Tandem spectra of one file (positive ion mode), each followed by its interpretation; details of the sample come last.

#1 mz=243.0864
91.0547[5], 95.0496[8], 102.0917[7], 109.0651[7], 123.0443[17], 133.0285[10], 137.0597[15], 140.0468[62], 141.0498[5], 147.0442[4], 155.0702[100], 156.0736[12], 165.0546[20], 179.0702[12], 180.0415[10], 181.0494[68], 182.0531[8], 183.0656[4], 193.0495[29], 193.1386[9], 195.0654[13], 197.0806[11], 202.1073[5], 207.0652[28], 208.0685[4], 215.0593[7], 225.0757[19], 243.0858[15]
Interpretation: C11H15O6+; most likely C11H14O6 as [M+H]+. No structure assigned. Class: Organooxygen compounds. Confidence 0.99. Retention 78 s.
Possible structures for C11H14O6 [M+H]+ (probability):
  2,3-dihydroxy-1-(4-hydroxy-3,5-dimethoxyphenyl)propan-1-one, COc1cc(C(=O)C(O)CO)cc(OC)c1O 48%
  methyl 2-hydroxy-2-(4-hydroxy-3,5-dimethoxyphenyl)acetate, COC(=O)C(O)c1cc(OC)c(O)c(OC)c1 4%
  not listed 48%
Assigned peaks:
  243.0858 C11H15O6+ precursor
  225.0757 C11H13O5+ loss of H2O
  207.0652 C11H11O4+ loss of 2 H2O
  197.0806 C10H13O4+ loss of CH2O2
  195.0654 C10H11O4+ loss of CH4O2
  193.0495 C10H9O4+ loss of CH6O2
  181.0494 C9H9O4+ loss of C2H6O2
  180.0415 C9H8O4+•
  179.0702 C10H11O3+ loss of CH2O2 + H2O
  165.0546 C9H9O3+ loss of C2H6O3
  155.0702 C8H11O3+ loss of C3H4O3
  147.0442 C9H7O2+ loss of C2H8O4
  140.0468 C7H8O3+•
  137.0597 C8H9O2+
  133.0285 C8H5O2+
  123.0443 C7H7O2+
  109.0651 C7H9O+
  95.0496 C6H7O+
  91.0547 C7H7+

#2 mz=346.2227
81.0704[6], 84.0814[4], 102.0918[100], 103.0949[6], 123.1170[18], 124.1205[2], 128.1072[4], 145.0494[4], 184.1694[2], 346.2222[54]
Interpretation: C17H32NO6+; most likely C17H31NO6 as [M+H]+. No structure assigned. Confidence 0.99. Retention 73 s.
Possible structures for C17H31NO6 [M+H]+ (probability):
  CC1(C)CC(OC(=O)CCC(=O)OCCO)CC(C)(C)N1CCO (in silico) 16%
  CC1(C)CC(OCCOC(=O)CCC(=O)O)CC(C)(C)N1CCO (in silico) 5%
  not listed 79%
Assigned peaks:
  346.2222 C17H32NO6+ precursor
  145.0494 C6H9O4+
  128.1072 C7H14NO+
  123.1170 C9H15+
  102.0918 C5H12NO+
  84.0814 C5H10N+
  81.0704 C6H9+

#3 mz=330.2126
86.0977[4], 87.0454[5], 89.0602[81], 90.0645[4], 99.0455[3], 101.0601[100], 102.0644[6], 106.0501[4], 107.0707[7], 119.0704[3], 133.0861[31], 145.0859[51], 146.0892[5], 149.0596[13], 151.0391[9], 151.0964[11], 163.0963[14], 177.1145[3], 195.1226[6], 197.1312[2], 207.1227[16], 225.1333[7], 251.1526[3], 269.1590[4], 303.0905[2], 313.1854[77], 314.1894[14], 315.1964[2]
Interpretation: C13H32NO8+; most likely C13H28O8 as [M+NH4]+. No structure assigned. Class: Glycerolipids. Confidence 0.98. Retention 78 s.
Possible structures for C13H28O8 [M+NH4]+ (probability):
  OCCOCCOCCOCC(O)COCCOCCO (in silico) 7%
  OCCOCCOCCOCCOCC(O)COCCO (in silico) 4%
  pentaerythritol ethoxylate (3/4 EO/OH), OCCOCC(COCCO)(COCCO)COCCO 3%
  not listed 86%
Assigned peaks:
  313.1854 C13H29O8+ loss of NH3
  269.1590 C11H25O7+ loss of C2H7NO
  225.1333 C9H21O6+
  195.1226 C8H19O5+
  163.0963 C7H15O4+
  151.0964 C6H15O4+
  151.0391 C8H7O3+
  149.0596 C9H9O2+
  145.0859 C7H13O3+
  133.0861 C6H13O3+
  107.0707 C4H11O3+
  101.0601 C5H9O2+
  89.0602 C4H9O2+

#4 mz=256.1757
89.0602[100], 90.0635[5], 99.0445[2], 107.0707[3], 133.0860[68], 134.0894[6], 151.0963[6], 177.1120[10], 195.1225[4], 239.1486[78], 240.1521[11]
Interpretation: pentaethylene glycol, OCCOCCOCCOCCOCCO; C10H22O6, [M+NH4]+. No standard was run. Confidence 0.90. Retention 74 s.
Possible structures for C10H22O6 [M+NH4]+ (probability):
  pentaethylene glycol, OCCOCCOCCOCCOCCO 90%
  not listed 10%
Assigned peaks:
  239.1486 C10H23O6+ loss of NH3
  195.1225 C8H19O5+ (piece *OCCOCCOCCOCCO)
  177.1120 C8H17O4+ (piece *CCOCCOCCOCCO)
  151.0963 C6H15O4+ (piece *OCCOCCOCCO)
  133.0860 C6H13O3+ (piece *CCOCCOCCO)
  89.0602 C4H9O2+ (piece *CCOCCO)

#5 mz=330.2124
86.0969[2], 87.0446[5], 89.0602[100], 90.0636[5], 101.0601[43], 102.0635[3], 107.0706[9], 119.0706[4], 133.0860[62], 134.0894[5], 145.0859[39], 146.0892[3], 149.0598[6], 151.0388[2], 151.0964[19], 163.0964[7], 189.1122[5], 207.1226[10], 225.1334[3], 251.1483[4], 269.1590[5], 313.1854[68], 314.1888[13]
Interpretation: C13H32NO8+; most likely C13H28O8 as [M+NH4]+. No structure assigned. Confidence 0.99. Retention 84 s.
Possible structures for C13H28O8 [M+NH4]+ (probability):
  OCCOCCOCCOCC(O)COCCOCCO (in silico) 7%
  OCCOCCOCCOCCOCC(O)COCCO (in silico) 4%
  pentaerythritol ethoxylate (3/4 EO/OH), OCCOCC(COCCO)(COCCO)COCCO 3%
  not listed 86%
Assigned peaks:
  313.1854 C13H29O8+ loss of NH3
  269.1590 C11H25O7+ loss of C2H7NO
  163.0964 C7H15O4+
  151.0964 C6H15O4+
  149.0598 C9H9O2+
  145.0859 C7H13O3+
  133.0860 C6H13O3+
  119.0706 C5H11O3+
  107.0706 C4H11O3+
  101.0601 C5H9O2+
  89.0602 C4H9O2+
  87.0446 C4H7O2+

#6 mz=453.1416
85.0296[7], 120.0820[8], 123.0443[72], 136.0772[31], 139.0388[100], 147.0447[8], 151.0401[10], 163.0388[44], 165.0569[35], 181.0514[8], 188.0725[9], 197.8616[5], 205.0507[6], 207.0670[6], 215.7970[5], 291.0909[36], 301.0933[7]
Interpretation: C21H25O11+; most likely C21H24O11 as [M+H]+. No structure assigned. Class: Flavonoids. Confidence 0.96. Retention 72 s.
Possible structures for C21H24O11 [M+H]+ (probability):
  Catechin 7-O-glucopyranoside, OCC1OC(Oc2cc(O)c3c(c2)OC(c2ccc(O)c(O)c2)C(O)C3)C(O)C(O)C1O 50%
  Catechin-5-O-glucoside, OCC1OC(Oc2cc(O)cc3c2CC(O)C(c2ccc(O)c(O)c2)O3)C(O)C(O)C1O 17%
  Catechin 4'-O-glucopyranoside, OCC1OC(Oc2ccc(C3Oc4cc(O)cc(O)c4CC3O)cc2O)C(O)C(O)C1O 7%
  Catechin 3'-glucoside, OCC1OC(Oc2cc(C3Oc4cc(O)cc(O)c4CC3O)ccc2O)C(O)C(O)C1O 5%
  not listed 21%
Assigned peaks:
  301.0933 C13H17O8+
  205.0507 C11H9O4+
  163.0388 C9H7O3+
  151.0401 C8H7O3+
  147.0447 C9H7O2+
  139.0388 C7H7O3+
  123.0443 C7H7O2+

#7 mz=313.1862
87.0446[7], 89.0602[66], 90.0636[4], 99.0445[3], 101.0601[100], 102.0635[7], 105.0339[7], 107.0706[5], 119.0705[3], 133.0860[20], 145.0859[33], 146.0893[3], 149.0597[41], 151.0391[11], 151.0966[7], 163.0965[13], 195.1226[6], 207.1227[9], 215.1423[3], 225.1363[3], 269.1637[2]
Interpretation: C13H29O8+; most likely C13H28O8 as [M+H]+. No structure assigned. Confidence 0.99. Retention 75 s.
Assigned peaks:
  207.1227 C9H19O5+
  195.1226 C8H19O5+
  163.0965 C7H15O4+
  151.0966 C6H15O4+
  151.0391 C8H7O3+
  149.0597 C9H9O2+
  145.0859 C7H13O3+
  133.0860 C6H13O3+
  107.0706 C4H11O3+
  105.0339 C7H5O+
  101.0601 C5H9O2+
  89.0602 C4H9O2+
  87.0446 C4H7O2+

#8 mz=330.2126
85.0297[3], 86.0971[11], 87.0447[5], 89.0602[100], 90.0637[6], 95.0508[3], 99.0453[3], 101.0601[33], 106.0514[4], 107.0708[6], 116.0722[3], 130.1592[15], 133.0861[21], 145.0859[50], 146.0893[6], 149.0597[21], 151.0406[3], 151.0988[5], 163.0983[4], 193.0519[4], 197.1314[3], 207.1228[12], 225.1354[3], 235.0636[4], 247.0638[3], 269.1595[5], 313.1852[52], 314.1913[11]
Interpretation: C13H32NO8+; most likely C13H28O8 as [M+NH4]+. No structure assigned. Confidence 0.96. Retention 89 s.
Possible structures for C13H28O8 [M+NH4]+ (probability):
  OCCOCCOCCOCC(O)COCCOCCO (in silico) 7%
  OCCOCCOCCOCCOCC(O)COCCO (in silico) 4%
  pentaerythritol ethoxylate (3/4 EO/OH), OCCOCC(COCCO)(COCCO)COCCO 3%
  not listed 86%
Assigned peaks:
  313.1852 C13H29O8+ loss of NH3
  269.1595 C11H25O7+ loss of C2H7NO
  149.0597 C9H9O2+
  145.0859 C7H13O3+
  133.0861 C6H13O3+
  107.0708 C4H11O3+
  101.0601 C5H9O2+
  89.0602 C4H9O2+
  87.0447 C4H7O2+

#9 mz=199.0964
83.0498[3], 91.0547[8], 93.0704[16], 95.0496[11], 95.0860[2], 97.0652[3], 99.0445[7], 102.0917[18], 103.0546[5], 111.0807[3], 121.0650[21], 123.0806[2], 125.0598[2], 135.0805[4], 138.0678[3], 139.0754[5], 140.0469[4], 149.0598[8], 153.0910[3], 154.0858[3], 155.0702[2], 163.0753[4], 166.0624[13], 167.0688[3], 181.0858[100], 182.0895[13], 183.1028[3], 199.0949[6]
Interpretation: The ion is C10H15O4+. Confidence 1.00. Retention 88 s.
Assigned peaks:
  199.0949 C10H15O4+ precursor
  181.0858 C10H13O3+ loss of H2O
  166.0624 C9H10O3+•
  149.0598 C9H9O2+ loss of CH6O2
  139.0754 C8H11O2+ loss of C2H4O2
  135.0805 C9H11O+ loss of CH2O2 + H2O
  121.0650 C8H9O+ loss of C2H6O3
  103.0546 C8H7+ loss of C2H8O4
  99.0445 C5H7O2+
  95.0496 C6H7O+
  93.0704 C7H9+
  91.0547 C7H7+

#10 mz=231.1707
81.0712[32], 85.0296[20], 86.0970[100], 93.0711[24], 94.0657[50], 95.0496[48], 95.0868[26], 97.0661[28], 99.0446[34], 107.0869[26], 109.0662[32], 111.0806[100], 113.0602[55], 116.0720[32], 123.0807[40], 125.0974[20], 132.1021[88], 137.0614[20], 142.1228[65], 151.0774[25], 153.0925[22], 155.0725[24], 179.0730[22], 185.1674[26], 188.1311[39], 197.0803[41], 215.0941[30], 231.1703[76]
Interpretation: C11H23N2O3+; most likely C11H22N2O3 as [M+H]+. No structure assigned. Confidence 0.91. Retention 75 s.
Assigned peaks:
  231.1703 C11H23N2O3+ precursor
  142.1228 C8H16NO+ loss of C3H7NO2
  132.1021 C6H14NO2+ loss of C5H9NO
  113.0602 C6H9O2+
  111.0806 C7H11O+
  99.0446 C5H7O2+
  95.0496 C6H7O+
  94.0657 C6H8N+
  86.0970 C5H12N+

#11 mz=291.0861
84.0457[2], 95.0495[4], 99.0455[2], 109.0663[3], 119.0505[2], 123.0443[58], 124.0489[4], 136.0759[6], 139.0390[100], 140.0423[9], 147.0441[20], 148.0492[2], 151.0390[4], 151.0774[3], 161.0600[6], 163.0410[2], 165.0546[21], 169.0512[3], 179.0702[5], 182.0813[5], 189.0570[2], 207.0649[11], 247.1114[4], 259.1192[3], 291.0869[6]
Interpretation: epicatechin, C15H14O6, [M+H]+, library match (level 2). SMILES Oc1cc(O)c2c(c1)OC(c1ccc(O)c(O)c1)C(O)C2 Could also be 3`,4,4`,5,7-Pentahydroxyflavan (Oc1cc(O)c2c(c1)OC(c1ccc(O)c(O)c1)CC2O). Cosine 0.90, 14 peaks. Retention 86 s.
Assigned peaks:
  291.0869 C15H15O6+ precursor
  207.0649 C11H11O4+ loss of C4H4O2
  179.0702 C10H11O3+
  165.0546 C9H9O3+
  161.0600 C10H9O2+
  151.0390 C8H7O3+
  147.0441 C9H7O2+
  139.0390 C7H7O3+
  123.0443 C7H7O2+
  95.0495 C6H7O+

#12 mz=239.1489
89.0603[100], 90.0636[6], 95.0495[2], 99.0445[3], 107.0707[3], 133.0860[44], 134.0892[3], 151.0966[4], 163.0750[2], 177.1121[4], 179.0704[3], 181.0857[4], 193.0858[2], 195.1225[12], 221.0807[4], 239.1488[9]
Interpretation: The ion is C10H23O6+. May be an in-source fragment. Confidence 1.00. Retention 85 s.
Assigned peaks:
  239.1488 C10H23O6+ precursor
  195.1225 C8H19O5+ loss of C2H4O
  177.1121 C8H17O4+ loss of C2H6O2
  133.0860 C6H13O3+
  89.0603 C4H9O2+

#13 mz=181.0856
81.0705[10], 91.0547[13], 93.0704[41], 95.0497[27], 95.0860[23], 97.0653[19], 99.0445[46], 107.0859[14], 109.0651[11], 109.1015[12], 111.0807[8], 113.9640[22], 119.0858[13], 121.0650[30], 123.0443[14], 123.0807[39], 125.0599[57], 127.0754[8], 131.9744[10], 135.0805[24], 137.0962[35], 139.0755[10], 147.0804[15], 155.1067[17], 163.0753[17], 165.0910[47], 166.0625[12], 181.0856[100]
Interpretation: Best ion formula, uncertain: C10H13O3+. Confidence 0.88. Retention 88 s.
Assigned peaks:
  181.0856 C10H13O3+ precursor
  166.0625 C9H10O3+•
  163.0753 C10H11O2+ loss of H2O
  139.0755 C8H11O2+ loss of C2H2O
  137.0962 C9H13O+ loss of CO2
  135.0805 C9H11O+ loss of CH2O2
  127.0754 C7H11O2+ loss of C3H2O
  125.0599 C7H9O2+ loss of C3H4O
  123.0443 C7H7O2+ loss of C3H6O
  121.0650 C8H9O+ loss of C2H4O2
  119.0858 C9H11+ loss of CH2O3
  111.0807 C7H11O+ loss of C3H2O2
  109.1015 C8H13+ loss of C2O3
  109.0651 C7H9O+ loss of C3H4O2
  107.0859 C8H11+ loss of C2H2O3
  99.0445 C5H7O2+ loss of C5H6O
  97.0653 C6H9O+ loss of C4H4O2
  95.0860 C7H11+ loss of C3H2O3
  95.0497 C6H7O+ loss of C4H6O2
  93.0704 C7H9+ loss of C3H4O3
  91.0547 C7H7+ loss of C3H6O3
  81.0705 C6H9+

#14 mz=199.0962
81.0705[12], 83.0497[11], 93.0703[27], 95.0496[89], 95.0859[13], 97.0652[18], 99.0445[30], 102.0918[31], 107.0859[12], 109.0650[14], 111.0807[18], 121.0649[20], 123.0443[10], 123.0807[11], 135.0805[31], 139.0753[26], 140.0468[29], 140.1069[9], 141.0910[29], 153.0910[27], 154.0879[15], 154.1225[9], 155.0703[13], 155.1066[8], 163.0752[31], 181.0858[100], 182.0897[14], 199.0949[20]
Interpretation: C10H15O4+; most likely C10H14O4 as [M+H]+. No structure assigned. Confidence 0.94. Retention 82 s.
Assigned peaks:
  199.0949 C10H15O4+ precursor
  181.0858 C10H13O3+ loss of H2O
  163.0752 C10H11O2+ loss of 2 H2O
  155.1066 C9H15O2+ loss of CO2
  155.0703 C8H11O3+ loss of C2H4O
  153.0910 C9H13O2+ loss of CH2O2
  141.0910 C8H13O2+ loss of C2H2O2
  140.0468 C7H8O3+•
  139.0753 C8H11O2+ loss of C2H4O2
  135.0805 C9H11O+ loss of CH2O2 + H2O
  123.0443 C7H7O2+ loss of C3H8O2
  121.0649 C8H9O+ loss of C2H6O3
  111.0807 C7H11O+ loss of C3H4O3
  109.0650 C7H9O+ loss of C3H6O3
  107.0859 C8H11+ loss of C2H4O4
  99.0445 C5H7O2+
  97.0652 C6H9O+
  95.0859 C7H11+
  95.0496 C6H7O+
  93.0703 C7H9+
  83.0497 C5H7O+
  81.0705 C6H9+

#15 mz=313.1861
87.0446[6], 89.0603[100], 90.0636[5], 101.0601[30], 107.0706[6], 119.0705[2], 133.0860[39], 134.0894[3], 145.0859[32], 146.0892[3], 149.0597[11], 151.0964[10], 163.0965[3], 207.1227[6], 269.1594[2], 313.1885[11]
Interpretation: C13H29O8+; most likely C13H28O8 as [M+H]+. No structure assigned. Confidence 1.00. Retention 86 s.
Assigned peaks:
  313.1885 C13H29O8+ precursor
  207.1227 C9H19O5+
  151.0964 C6H15O4+
  149.0597 C9H9O2+
  145.0859 C7H13O3+
  133.0860 C6H13O3+
  107.0706 C4H11O3+
  101.0601 C5H9O2+
  89.0603 C4H9O2+
  87.0446 C4H7O2+

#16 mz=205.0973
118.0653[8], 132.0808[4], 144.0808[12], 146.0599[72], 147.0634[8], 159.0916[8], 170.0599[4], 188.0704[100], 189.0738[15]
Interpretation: Putatively Tryptophan (C11H12N2O2, [M+H]+): C(=O)(O)C(N)Cc1c[nH]c2ccccc12 The isomer O=C(O)CNCc1c[nH]c2ccccc12 fits about as well. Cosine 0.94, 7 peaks. Retention 69 s.
Assigned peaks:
  188.0704 C11H10NO2+ loss of NH3
  170.0599 C11H8NO+ loss of H2O + NH3
  159.0916 C10H11N2+ loss of CH2O2
  146.0599 C9H8NO+ loss of C2H5NO
  144.0808 C10H10N+ loss of CH3NO2
  132.0808 C9H10N+ loss of C2H3NO2
  118.0653 C8H8N+ loss of C3H5NO2

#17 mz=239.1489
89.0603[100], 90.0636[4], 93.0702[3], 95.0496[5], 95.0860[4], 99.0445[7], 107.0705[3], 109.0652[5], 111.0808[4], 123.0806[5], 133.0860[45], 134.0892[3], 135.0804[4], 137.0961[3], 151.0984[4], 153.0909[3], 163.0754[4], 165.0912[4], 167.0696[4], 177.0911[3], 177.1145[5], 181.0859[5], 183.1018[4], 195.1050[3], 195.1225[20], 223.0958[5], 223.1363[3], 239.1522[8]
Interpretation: The ion is C10H23O6+. May be an in-source fragment. Confidence 1.00. Retention 92 s.
Assigned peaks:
  195.1225 C8H19O5+ loss of C2H4O
  133.0860 C6H13O3+
  111.0808 C7H11O+
  109.0652 C7H9O+
  99.0445 C5H7O2+
  95.0496 C6H7O+
  89.0603 C4H9O2+

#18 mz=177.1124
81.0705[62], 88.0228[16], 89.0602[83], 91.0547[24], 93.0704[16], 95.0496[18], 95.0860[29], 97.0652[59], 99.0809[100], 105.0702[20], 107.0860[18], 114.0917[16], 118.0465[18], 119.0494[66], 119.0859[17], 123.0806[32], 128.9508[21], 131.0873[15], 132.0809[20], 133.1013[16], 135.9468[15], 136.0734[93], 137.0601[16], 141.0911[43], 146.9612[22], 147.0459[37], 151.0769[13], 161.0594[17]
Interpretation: The ion is C8H17O4+. Confidence 0.97. Retention 66 s.
Assigned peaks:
  141.0911 C8H13O2+ loss of 2 H2O
  105.0702 C8H9+ loss of H8O4
  99.0809 C6H11O+ loss of C2H6O3
  97.0652 C6H9O+ loss of C2H8O3
  95.0860 C7H11+ loss of CH6O4
  95.0496 C6H7O+ loss of C2H10O3
  93.0704 C7H9+ loss of CH8O4
  91.0547 C7H7+ loss of CH10O4
  89.0602 C4H9O2+ loss of C4H8O2
  81.0705 C6H9+ loss of C2H8O4

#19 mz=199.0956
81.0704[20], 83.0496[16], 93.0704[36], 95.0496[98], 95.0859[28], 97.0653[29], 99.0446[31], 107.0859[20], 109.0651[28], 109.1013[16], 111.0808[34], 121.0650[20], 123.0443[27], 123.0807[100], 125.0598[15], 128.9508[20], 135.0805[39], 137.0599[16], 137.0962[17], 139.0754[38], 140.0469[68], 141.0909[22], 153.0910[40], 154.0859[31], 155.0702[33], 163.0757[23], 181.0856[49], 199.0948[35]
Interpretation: C10H15O4+; most likely C10H14O4 as [M+H]+. No structure assigned. Confidence 0.93. Retention 76 s.
Assigned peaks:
  199.0948 C10H15O4+ precursor
  181.0856 C10H13O3+ loss of H2O
  163.0757 C10H11O2+ loss of 2 H2O
  155.0702 C8H11O3+ loss of C2H4O
  153.0910 C9H13O2+ loss of CH2O2
  141.0909 C8H13O2+ loss of C2H2O2
  140.0469 C7H8O3+•
  139.0754 C8H11O2+ loss of C2H4O2
  137.0962 C9H13O+ loss of CH2O3
  137.0599 C8H9O2+ loss of C2H6O2
  135.0805 C9H11O+ loss of CH2O2 + H2O
  125.0598 C7H9O2+ loss of C3H6O2
  123.0443 C7H7O2+ loss of C3H8O2
  121.0650 C8H9O+ loss of C2H6O3
  111.0808 C7H11O+ loss of C3H4O3
  109.1013 C8H13+ loss of C2H2O4
  109.0651 C7H9O+ loss of C3H6O3
  107.0859 C8H11+ loss of C2H4O4
  99.0446 C5H7O2+
  97.0653 C6H9O+
  95.0859 C7H11+
  95.0496 C6H7O+
  93.0704 C7H9+
  83.0496 C5H7O+
  81.0704 C6H9+

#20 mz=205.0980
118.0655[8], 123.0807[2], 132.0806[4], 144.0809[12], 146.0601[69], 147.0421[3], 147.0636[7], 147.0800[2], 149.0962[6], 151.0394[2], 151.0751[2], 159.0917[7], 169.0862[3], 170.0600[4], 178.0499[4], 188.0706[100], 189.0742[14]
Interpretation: Neutral formula C11H12N2O2 ([M+H]+); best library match Tryptophan, SMILES [nH]1cc(CC(N)C(=O)O)c2ccccc12. The isomer O=C(O)CNCc1c[nH]c2ccccc12 fits about as well. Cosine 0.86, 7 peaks. Retention 76 s.
Assigned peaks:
  188.0706 C11H10NO2+ loss of NH3
  170.0600 C11H8NO+ loss of H2O + NH3
  159.0917 C10H11N2+ loss of CH2O2
  146.0601 C9H8NO+ loss of C2H5NO
  144.0809 C10H10N+ loss of CH3NO2
  132.0806 C9H10N+ loss of C2H3NO2
  118.0655 C8H8N+ loss of C3H5NO2

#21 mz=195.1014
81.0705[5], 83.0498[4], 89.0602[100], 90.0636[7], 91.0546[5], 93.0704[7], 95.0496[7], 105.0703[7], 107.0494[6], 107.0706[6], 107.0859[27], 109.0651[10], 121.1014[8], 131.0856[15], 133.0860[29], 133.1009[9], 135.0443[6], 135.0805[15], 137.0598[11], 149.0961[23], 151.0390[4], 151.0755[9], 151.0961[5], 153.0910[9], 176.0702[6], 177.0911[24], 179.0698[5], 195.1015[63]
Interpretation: The ion is C11H15O3+. Confidence 1.00. Retention 83 s.
Assigned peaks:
  195.1015 C11H15O3+ precursor
  179.0698 C10H11O3+ loss of CH4
  177.0911 C11H13O2+ loss of H2O
  153.0910 C9H13O2+ loss of C2H2O
  151.0755 C9H11O2+ loss of C2H4O
  151.0390 C8H7O3+ loss of C3H8
  149.0961 C10H13O+ loss of CH2O2
  137.0598 C8H9O2+ loss of C3H6O
  135.0805 C9H11O+ loss of C2H4O2
  135.0443 C8H7O2+ loss of C3H8O
  133.1009 C10H13+ loss of CH2O3
  131.0856 C10H11+ loss of CH2O2 + H2O
  121.1014 C9H13+ loss of C2H2O3
  109.0651 C7H9O+ loss of C4H6O2
  107.0859 C8H11+ loss of C3H4O3
  107.0706 C4H11O3+ loss of C7H4
  107.0494 C7H7O+ loss of C4H8O2
  105.0703 C8H9+ loss of C3H6O3
  95.0496 C6H7O+
  93.0704 C7H9+
  91.0546 C7H7+
  83.0498 C5H7O+
  81.0705 C6H9+

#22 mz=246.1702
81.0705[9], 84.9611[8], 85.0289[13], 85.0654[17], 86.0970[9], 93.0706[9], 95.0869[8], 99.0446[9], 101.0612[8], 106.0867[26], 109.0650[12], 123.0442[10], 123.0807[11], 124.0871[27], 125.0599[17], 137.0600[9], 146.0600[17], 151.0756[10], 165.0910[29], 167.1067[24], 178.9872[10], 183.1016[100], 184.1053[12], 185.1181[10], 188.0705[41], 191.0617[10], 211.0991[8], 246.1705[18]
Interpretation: The ion is C12H24NO4+. Confidence 0.96. Retention 91 s.
Assigned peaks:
  246.1705 C12H24NO4+ precursor
  185.1181 C10H17O3+ loss of C2H7NO
  183.1016 C10H15O3+ loss of C2H9NO
  167.1067 C10H15O2+ loss of C2H9NO2
  165.0910 C10H13O2+ loss of C2H11NO2
  151.0756 C9H11O2+ loss of C3H13NO2
  125.0599 C7H9O2+
  123.0442 C7H7O2+
  109.0650 C7H9O+
  99.0446 C5H7O2+
  93.0706 C7H9+
  85.0654 C5H9O+
  85.0289 C4H5O2+
  81.0705 C6H9+

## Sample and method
Species: Homo sapiens
MS platform: Q Exactive
Preparation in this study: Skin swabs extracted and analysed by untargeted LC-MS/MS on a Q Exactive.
Run details: material: skin swab
Title: MS Person Group 2
Keywords: Human skin, metabolomics, meta-metabolimcs
